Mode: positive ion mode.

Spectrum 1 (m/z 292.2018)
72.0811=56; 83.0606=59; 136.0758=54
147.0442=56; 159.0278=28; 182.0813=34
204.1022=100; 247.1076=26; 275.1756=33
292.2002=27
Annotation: C16H26N3O2+; most likely C16H25N3O2 as [M+H]+. No structure assigned. Confidence 0.94. Eluted at 0.4 min.
Annotated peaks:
  72.0811 C4H10N+
  83.0606 C4H7N2+
  136.0758 C8H10NO+
  147.0442 C9H7O2+
  204.1022 C12H14NO2+ (C4H12N2 lost)
  275.1756 C16H23N2O2+ (NH3 lost)
  292.2002 C16H26N3O2+ precursor
Structure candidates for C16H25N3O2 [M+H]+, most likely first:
  NCCCCNCCCNC(=O)C=Cc1ccc(O)cc1 (in silico) (17%)
  p-Coumaroyl spermidine, NCCCNCCCCNC(=O)C=Cc1ccc(O)cc1 (9%)
  something else (74%)

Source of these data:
Sample origin: Mus musculus
MS platform: Q Exactive
Method: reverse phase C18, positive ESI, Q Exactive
Extract: methanol-water (1:1)
Material: stomach
Data set: ABX 3D Mouse Plates 1-16
